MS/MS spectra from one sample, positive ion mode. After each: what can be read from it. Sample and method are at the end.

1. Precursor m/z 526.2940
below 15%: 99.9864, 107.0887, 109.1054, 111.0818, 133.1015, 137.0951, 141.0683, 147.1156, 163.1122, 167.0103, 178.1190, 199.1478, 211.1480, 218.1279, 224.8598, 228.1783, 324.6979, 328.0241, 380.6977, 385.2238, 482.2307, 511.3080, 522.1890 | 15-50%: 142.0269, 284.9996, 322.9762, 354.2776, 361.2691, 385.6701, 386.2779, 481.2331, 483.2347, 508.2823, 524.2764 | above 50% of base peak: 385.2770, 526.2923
Lipid: LPE 22:6 (C27H44NO7P, [M+H]+). tR 253 s.
Peak assignments: 526.2923 C27H45NO7P+ precursor | 508.2823 C27H43NO6P+ | 482.2307 C24H37NO7P+ | 481.2331 C25H38O7P+ | 386.2779 C21H41NO3P+ | 385.2770 C25H37O3+ | 199.1478 C15H19+ | 167.0103 C4H8O5P+ | 163.1122 C11H15O+ | 147.1156 C11H15+ | 137.0951 C9H13O+ | 133.1015 C10H13+ | 111.0818 C7H11O+

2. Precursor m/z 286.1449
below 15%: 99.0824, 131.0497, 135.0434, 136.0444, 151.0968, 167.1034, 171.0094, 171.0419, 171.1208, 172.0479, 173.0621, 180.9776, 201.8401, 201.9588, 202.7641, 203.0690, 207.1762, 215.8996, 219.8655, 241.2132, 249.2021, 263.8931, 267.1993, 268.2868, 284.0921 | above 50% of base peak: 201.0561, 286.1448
Ion formula C17H20NO3+; adduct and structure open. (p = 0.99). tR 236 s.
Peak assignments: 286.1448 C17H20NO3+ precursor | 203.0690 C12H11O3+ | 201.0561 C12H9O3+ | 135.0434 C8H7O2+ | 131.0497 C9H7O+

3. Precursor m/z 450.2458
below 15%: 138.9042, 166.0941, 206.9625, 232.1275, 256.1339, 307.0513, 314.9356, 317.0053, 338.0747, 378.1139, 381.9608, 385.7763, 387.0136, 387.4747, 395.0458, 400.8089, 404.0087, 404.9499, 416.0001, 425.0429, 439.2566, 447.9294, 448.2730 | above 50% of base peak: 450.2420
No confident match or formula. tR 172 s.

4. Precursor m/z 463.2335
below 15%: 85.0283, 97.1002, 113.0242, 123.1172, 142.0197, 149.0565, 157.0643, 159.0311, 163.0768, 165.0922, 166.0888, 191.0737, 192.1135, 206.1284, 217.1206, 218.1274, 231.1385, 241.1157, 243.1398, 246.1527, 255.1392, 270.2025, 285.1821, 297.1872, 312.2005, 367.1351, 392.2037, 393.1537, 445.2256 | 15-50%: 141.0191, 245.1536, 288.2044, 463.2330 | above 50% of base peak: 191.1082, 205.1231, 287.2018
Ion formula C25H35O8+; adduct and structure open. (p = 0.98). tR 228 s.
Peak assignments: 463.2330 C25H35O8+ precursor | 445.2256 C25H33O7+ | 367.1351 C18H23O8+ | 297.1872 C20H25O2+ | 287.2018 C19H27O2+ | 285.1821 C19H25O2+ | 245.1536 C16H21O2+ | 231.1385 C15H19O2+ | 217.1206 C14H17O2+ | 205.1231 C13H17O2+ | 191.1082 C12H15O2+ | 165.0922 C10H13O2+ | 141.0191 C6H5O4+

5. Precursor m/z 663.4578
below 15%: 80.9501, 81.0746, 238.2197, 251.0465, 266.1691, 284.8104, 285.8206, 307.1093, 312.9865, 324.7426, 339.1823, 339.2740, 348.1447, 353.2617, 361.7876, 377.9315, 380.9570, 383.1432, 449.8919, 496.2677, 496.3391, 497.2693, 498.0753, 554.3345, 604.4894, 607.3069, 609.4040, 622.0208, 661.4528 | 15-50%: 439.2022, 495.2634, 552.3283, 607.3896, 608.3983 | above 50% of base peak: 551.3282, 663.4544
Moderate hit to Tris(2,4-di-tert-butylphenyl)phosphate, O(c1ccc(C(C)(C)C)cc1C(C)(C)C)P(=O)(Oc1ccc(C(C)(C)C)cc1C(C)(C)C)Oc1ccc(C(C)(C)C)cc1C(C)(C)C; C42H63O4P as [M+H]+. The formula is firmer than the structure. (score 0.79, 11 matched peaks). tR 382 s.
Peak assignments: 607.3896 C38H56O4P+ | 551.3282 C34H48O4P+ | 495.2634 C30H40O4P+ | 439.2022 C26H32O4P+ | 383.1432 C22H24O4P+

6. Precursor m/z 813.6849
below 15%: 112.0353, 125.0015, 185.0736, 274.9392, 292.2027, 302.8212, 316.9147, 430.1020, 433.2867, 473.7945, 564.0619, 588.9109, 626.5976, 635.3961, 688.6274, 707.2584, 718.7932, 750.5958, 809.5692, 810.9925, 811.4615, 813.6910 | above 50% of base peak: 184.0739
Level 3: SM 42:2;O2 | C47H93N2O6P | [M+H]+. tR 351 s.

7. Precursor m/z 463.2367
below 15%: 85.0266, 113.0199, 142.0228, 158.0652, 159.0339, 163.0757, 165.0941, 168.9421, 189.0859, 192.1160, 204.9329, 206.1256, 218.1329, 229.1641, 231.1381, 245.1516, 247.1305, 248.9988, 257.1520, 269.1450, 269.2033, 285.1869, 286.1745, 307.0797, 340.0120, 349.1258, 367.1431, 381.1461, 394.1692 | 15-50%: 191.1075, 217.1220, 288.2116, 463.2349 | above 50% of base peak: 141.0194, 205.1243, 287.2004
Ion formula C25H35O8+; adduct and structure open. (p = 0.97). tR 227 s.
Peak assignments: 463.2349 C25H35O8+ precursor | 367.1431 C18H23O8+ | 349.1258 C18H21O7+ | 307.0797 C15H15O7+ | 287.2004 C19H27O2+ | 285.1869 C19H25O2+ | 257.1520 C17H21O2+ | 247.1305 C15H19O3+ | 245.1516 C16H21O2+ | 231.1381 C15H19O2+ | 217.1220 C14H17O2+ | 205.1243 C13H17O2+ | 191.1075 C12H15O2+ | 163.0757 C10H11O2+ | 141.0194 C6H5O4+ | 85.0266 C4H5O2+

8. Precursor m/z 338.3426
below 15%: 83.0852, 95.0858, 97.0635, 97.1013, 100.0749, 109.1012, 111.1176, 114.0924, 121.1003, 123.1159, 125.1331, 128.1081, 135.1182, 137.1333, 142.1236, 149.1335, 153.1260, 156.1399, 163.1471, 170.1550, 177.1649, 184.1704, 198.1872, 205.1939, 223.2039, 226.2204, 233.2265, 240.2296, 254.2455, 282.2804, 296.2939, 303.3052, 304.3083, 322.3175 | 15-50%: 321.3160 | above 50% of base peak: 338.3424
Ion C22H44NO+, likely [M+H]+ of C22H43NO; structure open. (p = 0.97). tR 355 s.
Peak assignments: 338.3424 C22H44NO+ precursor | 321.3160 C22H41O+ | 303.3052 C22H39+ | 296.2939 C19H38NO+ | 282.2804 C18H36NO+ | 254.2455 C16H32NO+ | 240.2296 C15H30NO+ | 223.2039 C15H27O+ | 198.1872 C12H24NO+ | 184.1704 C11H22NO+ | 177.1649 C13H21+ | 170.1550 C10H20NO+ | 163.1471 C12H19+ | 156.1399 C9H18NO+ | 153.1260 C10H17O+ | 149.1335 C11H17+ | 142.1236 C8H16NO+ | 137.1333 C10H17+ | 135.1182 C10H15+ | 128.1081 C7H14NO+ | 125.1331 C9H17+ | 123.1159 C9H15+ | 121.1003 C9H13+ | 114.0924 C6H12NO+ | 111.1176 C8H15+ | 109.1012 C8H13+ | 100.0749 C5H10NO+ | 97.1013 C7H13+ | 97.0635 C6H9O+ | 95.0858 C7H11+ | 83.0852 C6H11+

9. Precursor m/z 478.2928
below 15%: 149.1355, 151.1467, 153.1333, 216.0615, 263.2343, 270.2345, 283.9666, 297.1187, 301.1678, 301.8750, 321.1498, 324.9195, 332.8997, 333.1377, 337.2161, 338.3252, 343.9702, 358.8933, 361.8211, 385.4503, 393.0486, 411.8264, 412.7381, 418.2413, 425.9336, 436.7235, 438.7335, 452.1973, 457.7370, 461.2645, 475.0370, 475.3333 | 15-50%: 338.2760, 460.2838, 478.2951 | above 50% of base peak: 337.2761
LPE 18:2, C23H44NO7P, [M+H]+; lysophosphatidylethanolamine by its class-specific fragments. tR 252 s.
Peak assignments: 478.2951 C23H45NO7P+ precursor | 461.2645 C23H42O7P+ | 460.2838 C23H43NO6P+ | 337.2761 C21H37O3+ | 321.1498 C14H26O6P+ | 216.0615 C5H15NO6P+

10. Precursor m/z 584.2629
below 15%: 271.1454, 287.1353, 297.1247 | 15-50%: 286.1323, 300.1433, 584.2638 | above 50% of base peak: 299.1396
Unassigned. tR 345 s.

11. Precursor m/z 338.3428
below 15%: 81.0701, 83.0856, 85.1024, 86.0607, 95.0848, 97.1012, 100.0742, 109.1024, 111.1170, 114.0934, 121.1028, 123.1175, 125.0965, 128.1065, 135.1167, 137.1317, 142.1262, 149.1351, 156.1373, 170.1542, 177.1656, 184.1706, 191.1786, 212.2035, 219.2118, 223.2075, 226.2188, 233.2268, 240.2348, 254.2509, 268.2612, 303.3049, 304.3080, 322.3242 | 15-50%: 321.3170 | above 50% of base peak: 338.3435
Lipid FA 22:1 amide (C22H43NO, [M+H]+), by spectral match. The chain is known only by its carbons and double bonds. tR 356 s.
Peak assignments: 338.3435 C22H44NO+ precursor | 321.3170 C22H41O+ | 303.3049 C22H39+ | 268.2612 C17H34NO+ | 254.2509 C16H32NO+ | 240.2348 C15H30NO+ | 226.2188 C14H28NO+ | 184.1706 C11H22NO+ | 177.1656 C13H21+ | 170.1542 C10H20NO+ | 156.1373 C9H18NO+ | 137.1317 C10H17+ | 135.1167 C10H15+ | 128.1065 C7H14NO+ | 125.0965 C8H13O+ | 123.1175 C9H15+ | 121.1028 C9H13+ | 111.1170 C8H15+ | 109.1024 C8H13+ | 100.0742 C5H10NO+ | 97.1012 C7H13+ | 95.0848 C7H11+ | 86.0607 C4H8NO+ | 85.1024 C6H13+ | 83.0856 C6H11+ | 81.0701 C6H9+

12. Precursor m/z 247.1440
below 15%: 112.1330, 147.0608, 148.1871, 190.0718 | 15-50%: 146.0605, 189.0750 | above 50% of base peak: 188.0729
Ion formula C14H19N2O2+; adduct and structure open. (p = 1.00). tR 121 s.
Peak assignments: 188.0729 C11H10NO2+ | 146.0605 C9H8NO+

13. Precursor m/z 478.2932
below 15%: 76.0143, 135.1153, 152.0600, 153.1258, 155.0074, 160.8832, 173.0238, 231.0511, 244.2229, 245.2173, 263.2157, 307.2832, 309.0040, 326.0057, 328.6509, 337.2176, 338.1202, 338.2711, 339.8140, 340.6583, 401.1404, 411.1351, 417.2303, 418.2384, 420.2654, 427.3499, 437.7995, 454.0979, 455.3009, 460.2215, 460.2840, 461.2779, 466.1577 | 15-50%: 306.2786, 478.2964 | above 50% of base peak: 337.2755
Fragments are those of a lysophosphatidylethanolamine. Mass fits LPE 18:2, C23H44NO7P, as [M+H]+. tR 253 s.
Peak assignments: 478.2964 C23H45NO7P+ precursor | 460.2840 C23H43NO6P+ | 338.2711 C20H36NO3+ | 337.2755 C21H37O3+ | 306.2786 C20H36NO+

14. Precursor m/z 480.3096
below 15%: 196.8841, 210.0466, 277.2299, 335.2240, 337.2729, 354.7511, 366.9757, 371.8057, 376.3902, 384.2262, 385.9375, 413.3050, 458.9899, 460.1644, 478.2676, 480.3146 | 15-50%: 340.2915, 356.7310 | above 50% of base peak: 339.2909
LPE 18:1, C23H46NO7P, [M+H]+; lysophosphatidylethanolamine by its class-specific fragments. tR 261 s.
Peak assignments: 413.3050 C20H46O6P+ | 339.2909 C21H39O3+ | 337.2729 C21H37O3+ | 335.2240 C20H31O4+

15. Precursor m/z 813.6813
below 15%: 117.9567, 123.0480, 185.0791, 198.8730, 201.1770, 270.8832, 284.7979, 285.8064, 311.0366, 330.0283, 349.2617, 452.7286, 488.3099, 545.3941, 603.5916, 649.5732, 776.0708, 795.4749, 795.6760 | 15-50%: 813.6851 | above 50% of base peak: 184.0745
Level 3: SM 42:2;O2 | C47H93N2O6P | [M+H]+. tR 353 s.

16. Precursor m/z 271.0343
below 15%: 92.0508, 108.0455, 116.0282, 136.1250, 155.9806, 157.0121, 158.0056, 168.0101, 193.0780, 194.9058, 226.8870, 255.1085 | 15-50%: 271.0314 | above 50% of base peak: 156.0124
Neutral formula C9H10N4O2S2 ([M+H]+); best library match sulfamethizole, SMILES Cc1nnc(NS(=O)(=O)c2ccc(N)cc2)s1. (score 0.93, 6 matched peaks). tR 146 s.
Peak assignments: 271.0314 C9H11N4O2S2+ precursor | 156.0124 C6H6NO2S+ from *S(=O)(=O)c1ccc(N)cc1 | 116.0282 C3H6N3S+ | 108.0455 C6H6NO+ | 92.0508 C6H6N+ from *c1ccc(N)cc1

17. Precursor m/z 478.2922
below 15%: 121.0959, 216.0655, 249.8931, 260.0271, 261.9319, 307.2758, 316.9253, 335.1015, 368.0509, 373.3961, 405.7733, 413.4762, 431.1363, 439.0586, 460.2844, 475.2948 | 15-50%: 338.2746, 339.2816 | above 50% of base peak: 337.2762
[M+H]+ of LPE 18:2, C23H44NO7P (rule-based lipid annotation). The chain is known only by its carbons and double bonds. tR 250 s.
Peak assignments: 460.2844 C23H43NO6P+ | 337.2762 C21H37O3+

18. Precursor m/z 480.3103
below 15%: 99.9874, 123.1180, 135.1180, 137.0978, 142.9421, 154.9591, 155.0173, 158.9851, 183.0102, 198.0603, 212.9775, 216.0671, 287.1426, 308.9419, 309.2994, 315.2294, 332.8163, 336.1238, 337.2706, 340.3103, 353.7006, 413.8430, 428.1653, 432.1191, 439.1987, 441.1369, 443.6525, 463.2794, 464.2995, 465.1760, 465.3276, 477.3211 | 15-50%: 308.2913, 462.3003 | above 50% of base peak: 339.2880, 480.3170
Lipid: LPE 18:1 (C23H46NO7P, [M+H]+). Double-bond position and branching are not determined. tR 265 s.
Peak assignments: 463.2794 C23H44O7P+ | 462.3003 C23H45NO6P+ | 339.2880 C21H39O3+ | 337.2706 C21H37O3+ | 315.2294 C21H31O2+ | 308.2913 C20H38NO+ | 158.9851 C5H4O4P+ | 137.0978 C9H13O+ | 135.1180 C10H15+ | 123.1180 C9H15+

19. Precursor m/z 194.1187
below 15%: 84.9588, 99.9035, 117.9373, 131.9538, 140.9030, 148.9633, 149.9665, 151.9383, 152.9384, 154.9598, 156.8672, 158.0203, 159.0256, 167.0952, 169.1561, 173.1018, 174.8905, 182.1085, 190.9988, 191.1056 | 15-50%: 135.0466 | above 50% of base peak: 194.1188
Not annotated. tR 269 s.

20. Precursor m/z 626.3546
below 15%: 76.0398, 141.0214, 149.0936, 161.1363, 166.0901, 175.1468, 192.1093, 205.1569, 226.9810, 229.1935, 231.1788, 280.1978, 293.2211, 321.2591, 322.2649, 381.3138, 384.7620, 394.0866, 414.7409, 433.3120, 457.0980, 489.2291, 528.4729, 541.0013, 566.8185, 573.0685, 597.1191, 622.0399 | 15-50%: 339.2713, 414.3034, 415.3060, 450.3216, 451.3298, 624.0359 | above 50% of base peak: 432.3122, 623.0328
Ion C32H52NO11+, likely [M+H]+ of C32H51NO11; structure open. (p = 0.95). tR 206 s.
Peak assignments: 451.3298 C23H47O8+ | 450.3216 C26H44NO5+ | 432.3122 C26H42NO4+ | 415.3060 C23H43O6+ | 414.3034 C26H40NO3+ | 339.2713 C24H35O+ | 321.2591 C24H33+ | 175.1468 C13H19+ | 76.0398 C2H6NO2+
Chance of each structure for C32H51NO11 [M+H]+: Glycochenodeoxycholic acid 3-glucuronide, CC(CCC(=O)NCC(=O)O)C1CCC2C3C(O)CC4CC(OC5OC(C(=O)O)C(O)C(O)C5O)CCC4(C)C3CCC12C 24% | CC(CCC(=O)NCC(=O)O)C1CCC2C3CCC4CC(OC5OC(C(=O)O)C(O)C(O)C5O)CCC4(C)C3CC(O)C12C (in silico) 5% | none of these 71%

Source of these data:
Organism or sample type: Homo sapiens
Acquired on: maXis
Study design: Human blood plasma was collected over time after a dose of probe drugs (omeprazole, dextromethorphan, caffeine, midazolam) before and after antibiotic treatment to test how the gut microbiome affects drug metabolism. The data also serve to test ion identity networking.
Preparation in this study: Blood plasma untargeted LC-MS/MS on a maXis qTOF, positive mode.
Time: 000 min after dosing
Clinical group: after antibiotics
Method: LC-MS/MS positive mode maXis
Treatment: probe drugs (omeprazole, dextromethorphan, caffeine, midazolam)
Material: blood plasma
Title: INN - Drug Metabolism Blood
Tags: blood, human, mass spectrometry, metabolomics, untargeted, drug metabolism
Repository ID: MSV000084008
